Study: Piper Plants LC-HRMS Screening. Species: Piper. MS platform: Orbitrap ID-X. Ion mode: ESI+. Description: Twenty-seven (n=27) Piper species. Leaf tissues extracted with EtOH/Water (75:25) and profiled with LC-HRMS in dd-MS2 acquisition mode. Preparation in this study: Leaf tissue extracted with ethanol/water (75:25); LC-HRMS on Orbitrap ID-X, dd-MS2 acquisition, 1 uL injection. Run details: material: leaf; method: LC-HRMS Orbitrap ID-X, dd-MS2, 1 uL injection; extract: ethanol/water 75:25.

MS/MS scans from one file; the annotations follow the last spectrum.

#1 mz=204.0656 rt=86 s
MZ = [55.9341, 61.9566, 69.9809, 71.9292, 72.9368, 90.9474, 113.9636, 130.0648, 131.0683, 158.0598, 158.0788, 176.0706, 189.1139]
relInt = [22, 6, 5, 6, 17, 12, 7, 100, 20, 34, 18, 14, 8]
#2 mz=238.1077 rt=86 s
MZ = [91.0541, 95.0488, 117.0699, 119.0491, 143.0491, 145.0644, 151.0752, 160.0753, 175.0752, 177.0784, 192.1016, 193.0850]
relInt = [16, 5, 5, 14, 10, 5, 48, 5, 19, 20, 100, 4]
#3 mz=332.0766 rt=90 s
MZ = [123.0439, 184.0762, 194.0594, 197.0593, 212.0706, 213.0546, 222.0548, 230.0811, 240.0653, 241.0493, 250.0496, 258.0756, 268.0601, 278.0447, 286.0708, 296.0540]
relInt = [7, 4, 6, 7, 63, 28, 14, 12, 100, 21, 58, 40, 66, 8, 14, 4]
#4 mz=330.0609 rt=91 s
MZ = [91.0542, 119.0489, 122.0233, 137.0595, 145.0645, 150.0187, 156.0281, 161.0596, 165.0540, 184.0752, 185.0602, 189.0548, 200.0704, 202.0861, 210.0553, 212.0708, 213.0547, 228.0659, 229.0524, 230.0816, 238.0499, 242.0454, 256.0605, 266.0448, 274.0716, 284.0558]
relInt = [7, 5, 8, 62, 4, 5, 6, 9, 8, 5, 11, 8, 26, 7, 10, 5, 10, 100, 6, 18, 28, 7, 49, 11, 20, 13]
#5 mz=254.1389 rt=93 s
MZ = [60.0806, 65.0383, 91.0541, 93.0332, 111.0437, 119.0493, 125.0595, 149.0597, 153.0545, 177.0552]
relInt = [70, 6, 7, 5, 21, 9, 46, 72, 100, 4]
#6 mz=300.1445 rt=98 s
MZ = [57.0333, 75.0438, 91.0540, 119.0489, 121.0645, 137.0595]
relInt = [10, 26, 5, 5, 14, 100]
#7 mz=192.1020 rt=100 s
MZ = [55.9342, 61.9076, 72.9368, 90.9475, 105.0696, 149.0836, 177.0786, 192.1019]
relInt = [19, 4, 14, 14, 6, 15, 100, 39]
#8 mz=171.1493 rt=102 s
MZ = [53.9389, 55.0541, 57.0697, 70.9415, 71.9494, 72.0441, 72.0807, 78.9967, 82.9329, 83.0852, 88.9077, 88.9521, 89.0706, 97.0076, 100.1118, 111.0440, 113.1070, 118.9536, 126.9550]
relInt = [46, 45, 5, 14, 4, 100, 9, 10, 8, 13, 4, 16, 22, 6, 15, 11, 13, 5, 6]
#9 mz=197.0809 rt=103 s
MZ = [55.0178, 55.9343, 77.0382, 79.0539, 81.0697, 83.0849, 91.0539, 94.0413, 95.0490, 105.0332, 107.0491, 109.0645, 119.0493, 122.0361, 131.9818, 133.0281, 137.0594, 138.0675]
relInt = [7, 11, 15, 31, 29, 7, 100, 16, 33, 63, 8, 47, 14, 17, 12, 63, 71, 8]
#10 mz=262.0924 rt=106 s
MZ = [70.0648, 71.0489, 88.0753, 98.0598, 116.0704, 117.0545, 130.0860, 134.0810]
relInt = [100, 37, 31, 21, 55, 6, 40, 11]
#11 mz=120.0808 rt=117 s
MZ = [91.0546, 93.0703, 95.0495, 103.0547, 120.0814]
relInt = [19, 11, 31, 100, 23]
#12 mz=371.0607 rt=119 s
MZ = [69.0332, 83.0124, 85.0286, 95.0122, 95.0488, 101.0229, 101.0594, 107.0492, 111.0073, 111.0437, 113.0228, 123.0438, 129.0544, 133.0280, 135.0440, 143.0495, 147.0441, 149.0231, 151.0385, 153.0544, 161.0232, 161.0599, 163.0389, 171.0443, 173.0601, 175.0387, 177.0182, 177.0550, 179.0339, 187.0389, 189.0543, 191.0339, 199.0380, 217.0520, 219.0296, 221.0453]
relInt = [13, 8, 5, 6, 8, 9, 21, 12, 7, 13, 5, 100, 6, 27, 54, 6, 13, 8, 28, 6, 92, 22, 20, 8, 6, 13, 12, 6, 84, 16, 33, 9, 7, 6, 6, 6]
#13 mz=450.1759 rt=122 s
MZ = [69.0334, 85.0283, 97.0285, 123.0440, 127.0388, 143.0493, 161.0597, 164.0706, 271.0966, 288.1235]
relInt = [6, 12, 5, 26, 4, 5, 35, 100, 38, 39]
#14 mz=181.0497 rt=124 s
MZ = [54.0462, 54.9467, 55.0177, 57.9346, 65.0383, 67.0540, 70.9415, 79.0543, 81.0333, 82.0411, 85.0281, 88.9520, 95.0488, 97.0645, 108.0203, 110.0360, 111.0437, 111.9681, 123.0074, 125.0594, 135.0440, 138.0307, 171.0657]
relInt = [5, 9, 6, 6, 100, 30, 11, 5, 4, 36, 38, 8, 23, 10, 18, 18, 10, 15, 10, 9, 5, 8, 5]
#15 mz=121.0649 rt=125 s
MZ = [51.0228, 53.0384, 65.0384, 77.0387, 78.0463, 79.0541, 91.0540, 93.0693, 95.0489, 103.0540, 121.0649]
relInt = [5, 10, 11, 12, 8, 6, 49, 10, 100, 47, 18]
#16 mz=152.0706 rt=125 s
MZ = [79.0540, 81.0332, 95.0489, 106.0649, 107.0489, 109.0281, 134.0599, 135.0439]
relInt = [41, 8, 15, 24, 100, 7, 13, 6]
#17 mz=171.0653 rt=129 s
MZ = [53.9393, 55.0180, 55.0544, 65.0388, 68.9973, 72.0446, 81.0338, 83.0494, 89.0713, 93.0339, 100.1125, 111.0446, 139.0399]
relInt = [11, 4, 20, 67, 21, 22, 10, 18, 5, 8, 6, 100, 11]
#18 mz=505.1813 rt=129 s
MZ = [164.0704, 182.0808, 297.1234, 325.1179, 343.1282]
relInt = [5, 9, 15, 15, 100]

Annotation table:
1 (204.0656): Ion C11H10NO3+, likely [M+H]+ of C11H9NO3; structure open. Likely class: Indoles and derivatives. Estimated probability 1.00.
Candidates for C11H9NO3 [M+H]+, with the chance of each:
  26% Indole-3-pyrubate, O=C(O)C(=O)Cc1c[nH]c2ccccc12
  5% 3-(1H-indol-2-yl)-2-oxopropanoic acid, O=C(O)C(=O)Cc1cc2ccccc2[nH]1
  69% something else
Peak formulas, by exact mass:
  m/z 176.0706 C10H10NO2+ loss of CO
  m/z 158.0598 C10H8NO+ loss of CH2O2
  m/z 130.0648 C9H8N+ loss of C2H2O3
2 (238.1077): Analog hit: 3-Methyl-L-phenylalanine | Cc1cccc(CC(N)C(=O)O)c1 | [M+H]+ | delta +58.0055 | +C2H2O2. That gives C12H15NO4 ([M+H]+). The link is tentative.
Peak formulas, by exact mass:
  m/z 192.1016 C11H14NO2+ loss of CH2O2
  m/z 177.0784 C10H11NO2+•
  m/z 175.0752 C11H11O2+ loss of CH5NO2
  m/z 151.0752 C9H11O2+ loss of C3H5NO2
  m/z 145.0644 C10H9O+ loss of C2H7NO3
  m/z 117.0699 C9H9+
  m/z 95.0488 C6H7O+
  m/z 91.0541 C7H7+
3 (332.0766): The ion is C16H14NO7+. Estimated probability 0.99.
Peak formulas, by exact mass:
  m/z 296.0540 C16H10NO5+ loss of 2 H2O
  m/z 286.0708 C15H12NO5+ loss of CH2O2
  m/z 268.0601 C15H10NO4+ loss of CH2O2 + H2O
  m/z 258.0756 C14H12NO4+ loss of C2H2O3
  m/z 250.0496 C15H8NO3+ loss of CH6O4
  m/z 241.0493 C14H9O4+ loss of C2H5NO3
  m/z 240.0653 C14H10NO3+ loss of C2H4O4
  m/z 230.0811 C13H12NO3+
  m/z 222.0548 C14H8NO2+
  m/z 213.0546 C13H9O3+
  m/z 212.0706 C13H10NO2+
  m/z 197.0593 C13H9O2+
  m/z 194.0594 C13H8NO+
  m/z 184.0762 C12H10NO+
  m/z 123.0439 C7H7O2+
4 (330.0609): Ion formula probably C16H12NO7+.
Peak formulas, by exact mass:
  m/z 284.0558 C15H10NO5+ loss of CH2O2
  m/z 274.0716 C14H12NO5+ loss of C2O2
  m/z 266.0448 C15H8NO4+ loss of CH2O2 + H2O
  m/z 256.0605 C14H10NO4+ loss of C2H2O3
  m/z 238.0499 C14H8NO3+ loss of C2H4O4
  m/z 230.0816 C13H12NO3+ loss of C3O4
  m/z 228.0659 C13H10NO3+
  m/z 213.0547 C13H9O3+
  m/z 212.0708 C13H10NO2+
  m/z 210.0553 C13H8NO2+
  m/z 200.0704 C12H10NO2+
  m/z 189.0548 C11H9O3+
  m/z 185.0602 C12H9O2+
  m/z 184.0752 C12H10NO+
  m/z 161.0596 C10H9O2+
  m/z 156.0281 C6H6NO4+
  m/z 150.0187 C7H4NO3+
  m/z 145.0645 C10H9O+
  m/z 122.0233 C6H4NO2+
  m/z 119.0489 C8H7O+
  m/z 91.0542 C7H7+
5 (254.1389): The ion is C13H20NO4+. Likely class: Carboxylic acids and derivatives.
Peak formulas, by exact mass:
  m/z 177.0552 C10H9O3+ loss of C3H11NO
  m/z 153.0545 C8H9O3+
  m/z 149.0597 C9H9O2+
  m/z 125.0595 C7H9O2+
  m/z 119.0493 C8H7O+
  m/z 111.0437 C6H7O2+
  m/z 93.0332 C6H5O+
  m/z 91.0541 C7H7+
  m/z 65.0383 C5H5+
  m/z 60.0806 C3H10N+
6 (300.1445): The ion is C14H22NO6+.
Peak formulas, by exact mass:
  m/z 137.0595 C8H9O2+
  m/z 121.0645 C8H9O+
  m/z 119.0489 C8H7O+
  m/z 91.0540 C7H7+
  m/z 75.0438 C3H7O2+
  m/z 57.0333 C3H5O+
7 (192.1020): The ion is C11H14NO2+. Estimated probability 0.99.
Peak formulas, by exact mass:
  m/z 192.1019 C11H14NO2+ (precursor)
  m/z 177.0786 C10H11NO2+•
  m/z 149.0836 C9H11NO+•
  m/z 105.0696 C8H9+ loss of C3H5NO2
8 (171.1493): Ion C9H19N2O+, likely [M+H]+ of C9H18N2O; structure open.
Candidates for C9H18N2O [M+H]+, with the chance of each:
  31% 3-Cyclohexyl-1,1-dimethylurea, CN(C)C(=O)NC1CCCCC1
  69% something else
Peak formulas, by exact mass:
  m/z 113.1070 C6H13N2+ loss of C3H6O
  m/z 100.1118 C6H14N+ loss of C3H5NO
  m/z 89.0706 C3H9N2O+ loss of C6H10
  m/z 83.0852 C6H11+ loss of C3H8N2O
  m/z 72.0807 C4H10N+ loss of C5H9NO
  m/z 72.0441 C3H6NO+ loss of C6H13N
  m/z 57.0697 C4H9+
  m/z 55.0541 C4H7+
9 (197.0809): Ion C10H13O4+, likely [M+H]+ of C10H12O4; structure open.
Candidates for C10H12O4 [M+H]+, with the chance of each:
  12% 4-[(E)-2-hydroxyethenyl]-2,6-dimethoxyphenol, COc1cc(C=CO)cc(OC)c1O
  88% something else
Peak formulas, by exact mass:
  m/z 137.0594 C8H9O2+ loss of C2H4O2
  m/z 133.0281 C8H5O2+ loss of C2H8O2
  m/z 122.0361 C7H6O2+•
  m/z 119.0493 C8H7O+ loss of C2H6O3
  m/z 109.0645 C7H9O+ loss of C3H4O3
  m/z 107.0491 C7H7O+ loss of C3H6O3
  m/z 105.0332 C7H5O+ loss of C3H8O3
  m/z 95.0490 C6H7O+
  m/z 94.0413 C6H6O+•
  m/z 91.0539 C7H7+
  m/z 83.0849 C6H11+
  m/z 81.0697 C6H9+
  m/z 79.0539 C6H7+
  m/z 77.0382 C6H5+
  m/z 55.0178 C3H3O+
10 (262.0924): Ion C10H16NO7+, likely [M+H]+ of C10H15NO7; structure open. Likely class: Carboxylic acids and derivatives. Estimated probability 0.98.
Peak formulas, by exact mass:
  m/z 134.0810 C5H12NO3+
  m/z 130.0860 C6H12NO2+
  m/z 117.0545 C5H9O3+
  m/z 116.0704 C5H10NO2+
  m/z 98.0598 C5H8NO+
  m/z 88.0753 C4H10NO+
  m/z 71.0489 C4H7O+
  m/z 70.0648 C4H8N+
11 (120.0808): The ion is C8H10N+. Estimated probability 1.00.
Peak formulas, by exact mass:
  m/z 120.0814 C8H10N+ (precursor)
  m/z 103.0547 C8H7+ loss of NH3
  m/z 93.0703 C7H9+ loss of HCN
  m/z 91.0546 C7H7+ loss of CH3N
12 (371.0607): The ion is C15H15O11+.
Peak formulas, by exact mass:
  m/z 199.0380 C12H7O3+
  m/z 191.0339 C10H7O4+
  m/z 189.0543 C11H9O3+
  m/z 187.0389 C11H7O3+
  m/z 179.0339 C9H7O4+
  m/z 177.0550 C10H9O3+
  m/z 177.0182 C9H5O4+
  m/z 175.0387 C10H7O3+
  m/z 173.0601 C11H9O2+
  m/z 171.0443 C11H7O2+
  m/z 163.0389 C9H7O3+
  m/z 161.0599 C10H9O2+
  m/z 161.0232 C9H5O3+
  m/z 153.0544 C8H9O3+
  m/z 151.0385 C8H7O3+
  m/z 149.0231 C8H5O3+
  m/z 147.0441 C9H7O2+
  m/z 143.0495 C10H7O+
  m/z 135.0440 C8H7O2+
  m/z 133.0280 C8H5O2+
  m/z 129.0544 C6H9O3+
  m/z 123.0438 C7H7O2+
  m/z 113.0228 C5H5O3+
  m/z 111.0437 C6H7O2+
  m/z 111.0073 C5H3O3+
  m/z 107.0492 C7H7O+
  m/z 101.0594 C5H9O2+
  m/z 101.0229 C4H5O3+
  m/z 95.0488 C6H7O+
  m/z 95.0122 C5H3O2+
  m/z 85.0286 C4H5O2+
  m/z 83.0124 C4H3O2+
  m/z 69.0332 C4H5O+
13 (450.1759): Ion C22H28NO9+, likely [M+H]+ of C22H27NO9; structure open. Likely class: Isoquinolines and derivatives.
Candidates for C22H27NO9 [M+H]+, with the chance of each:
  13% OCC1OC(Oc2cc(CC3NCCc4cc(O)c(O)cc43)ccc2O)C(O)C(O)C1O (in silico)
  4% OCC1OC(Oc2ccc(CC3NCCc4cc(O)c(O)cc43)cc2O)C(O)C(O)C1O (in silico)
  83% something else
Peak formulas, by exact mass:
  m/z 288.1235 C16H18NO4+
  m/z 271.0966 C16H15O4+
  m/z 164.0706 C9H10NO2+
  m/z 161.0597 C10H9O2+
  m/z 143.0493 C10H7O+
  m/z 127.0388 C6H7O3+
  m/z 123.0440 C7H7O2+
  m/z 97.0285 C5H5O2+
  m/z 85.0283 C4H5O2+
  m/z 69.0334 C4H5O+
14 (181.0497): The ion is C9H9O4+. Likely class: Benzene and substituted derivatives. Estimated probability 1.00.
Peak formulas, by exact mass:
  m/z 135.0440 C8H7O2+ loss of CH2O2
  m/z 125.0594 C7H9O2+ loss of C2O2
  m/z 111.0437 C6H7O2+ loss of C3H2O2
  m/z 110.0360 C6H6O2+•
  m/z 108.0203 C6H4O2+•
  m/z 97.0645 C6H9O+ loss of C3O3
  m/z 95.0488 C6H7O+ loss of C3H2O3
  m/z 85.0281 C4H5O2+ loss of C5H4O2
  m/z 81.0333 C5H5O+
  m/z 79.0543 C6H7+
  m/z 67.0540 C5H7+
  m/z 65.0383 C5H5+
  m/z 55.0177 C3H3O+
15 (121.0649): The ion is C8H9O+.
Peak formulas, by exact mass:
  m/z 121.0649 C8H9O+ (precursor)
  m/z 103.0540 C8H7+ loss of H2O
  m/z 95.0489 C6H7O+ loss of C2H2
  m/z 93.0693 C7H9+ loss of CO
  m/z 91.0540 C7H7+ loss of CH2O
  m/z 79.0541 C6H7+ loss of C2H2O
  m/z 77.0387 C6H5+ loss of C2H4O
  m/z 65.0384 C5H5+ loss of C3H4O
  m/z 53.0384 C4H5+ loss of C4H4O
  m/z 51.0228 C4H3+ loss of C4H6O
16 (152.0706): The ion is C8H10NO2+. Likely class: Phenols.
Candidates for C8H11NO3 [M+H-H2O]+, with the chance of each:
  42% Norepinephrine, NCC(O)c1ccc(O)c(O)c1
  3% 2-(2-amino-1-hydroxyethyl)benzene-1,4-diol, NCC(O)c1cc(O)ccc1O
  55% something else
Peak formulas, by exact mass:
  m/z 135.0439 C8H7O2+ loss of NH3
  m/z 134.0599 C8H8NO+ loss of H2O
  m/z 109.0281 C6H5O2+ loss of C2H5N
  m/z 107.0489 C7H7O+ loss of CH3NO
  m/z 106.0649 C7H8N+ loss of CH2O2
  m/z 95.0489 C6H7O+ loss of C2H3NO
  m/z 81.0332 C5H5O+ loss of C3H5NO
  m/z 79.0540 C6H7+ loss of C2H3NO2
17 (171.0653): Ion C8H11O4+, likely [M+H]+ of C8H10O4; structure open.
Peak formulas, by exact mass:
  m/z 111.0446 C6H7O2+ loss of C2H4O2
  m/z 93.0339 C6H5O+ loss of C2H6O3
  m/z 83.0494 C5H7O+ loss of C3H4O3
  m/z 81.0338 C5H5O+ loss of C3H6O3
  m/z 68.9973 C3HO2+
  m/z 65.0388 C5H5+
  m/z 55.0544 C4H7+
  m/z 55.0180 C3H3O+
18 (505.1813): Ion C24H29N2O10+, likely [M+H]+ of C24H28N2O10; structure open.
Peak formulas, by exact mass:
  m/z 343.1282 C18H19N2O5+
  m/z 325.1179 C18H17N2O4+
  m/z 297.1234 C17H17N2O3+
  m/z 182.0808 C9H12NO3+
  m/z 164.0704 C9H10NO2+
